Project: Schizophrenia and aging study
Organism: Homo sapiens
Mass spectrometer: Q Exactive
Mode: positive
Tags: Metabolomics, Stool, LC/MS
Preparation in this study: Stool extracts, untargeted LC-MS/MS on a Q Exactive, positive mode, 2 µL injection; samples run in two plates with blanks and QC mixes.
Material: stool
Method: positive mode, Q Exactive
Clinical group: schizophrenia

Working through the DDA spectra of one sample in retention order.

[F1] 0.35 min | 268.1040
136.0621 100 C5H6N5+ protonated adenine
137.0461 22 C5H5N4O+
268.1041 13 C10H14N5O4+ precursor
137.0653 5
121.0649 5
-> Adenosine, Nc1ncnc2c1ncn2C1OC(CO)C(O)C1O; C10H13N5O4, [M+H]+. No standard was run. Likely class: Purine nucleosides.
Structure candidates for C10H13N5O4 [M+H]+, most likely first: Adenosine, Nc1ncnc2c1ncn2C1OC(CO)C(O)C1O, p=92%; not listed, p=8%

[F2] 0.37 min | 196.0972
96.0444 100 C5H6NO+
196.0972 87 C10H14NO3+ precursor
101.0598 64 C5H9O2+
55.0547 27 C4H7+
83.0493 11 C5H7O+
87.0441 8 C4H7O2+
174.9916 7
97.0478 6
172.9523 5
193.0025 4
102.0631 4
59.0496 4 C3H7O+
-> The ion is C10H14NO3+.
Structure candidates for C10H13NO3 [M+H]+, most likely first: 5-(4-oxo-1-pyridinyl)pentanoic acid, O=C(O)CCCCn1ccc(=O)cc1, p=14%; O=C([O-])CCCC[n+]1cccc(O)c1 (in silico), p=3%; not listed, p=83%

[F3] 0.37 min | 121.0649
121.0649 100 C8H9O+ precursor
93.0699 36 C7H9+
103.0542 25 C8H7+
91.0542 21 C7H7+
95.0492 13 C6H7O+
79.0180 6 C5H3O+
61.0401 4
104.0576 3
94.0732 2
53.0391 2 C4H5+
88.0232 2
105.0336 2 C7H5O+
70.0128 2
97.0078 2
105.0448 2
79.0544 2 C6H7+
-> The ion is C8H9O+.

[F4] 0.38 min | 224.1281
224.1282 100 C12H18NO3+ precursor
60.0812 71 C3H10N+
165.0547 60 C9H9O3+
123.0443 33 C7H7O2+
207.1130 29
147.0443 21 C9H7O2+
155.9748 20
101.0598 19 C5H9O2+
208.0970 16 C11H14NO3+
200.9729 13
119.0493 12 C8H7O+
87.0441 12 C4H7O2+
121.0649 11 C8H9O+
113.9638 10
165.1024 10
124.0761 10 C7H10NO+
55.0547 9 C4H7+
177.9566 9
140.0344 8 C6H6NO3+
93.0699 8 C7H9+
126.0551 8 C6H8NO2+
156.9826 8
-> The ion is C12H18NO3+.

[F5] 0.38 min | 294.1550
276.1443 100 C12H22NO6+
230.1390 59 C11H20NO4+
258.1335 52 C12H20NO5+
138.0554 39 C7H8NO2+
86.0965 34 C5H12N+
132.1021 29 C6H14NO2+
88.0393 25 C3H6NO2+
97.0285 21 C5H5O2+
277.1481 17
248.1494 15 C11H22NO5+
113.0597 12 C6H9O2+
155.0703 12 C8H11O3+
99.0440 11 C5H7O2+
85.0284 11 C4H5O2+
70.0653 11 C4H8N+
206.1175 10
231.1426 10
87.0441 10 C4H7O2+
81.0337 9 C5H5O+
259.1375 8
127.0393 8 C6H7O3+
172.9525 8
-> C12H24NO7+; most likely C12H23NO7 as [M+H]+. No structure assigned.
Structure candidates for C12H23NO7 [M+H]+, most likely first: CC(C)CC(NCC(=O)C(O)C(O)C(O)CO)C(=O)O, p=6%; CC(C)CC(NC(C=O)C(O)C(O)C(O)CO)C(=O)O, p=4%; not listed, p=90%
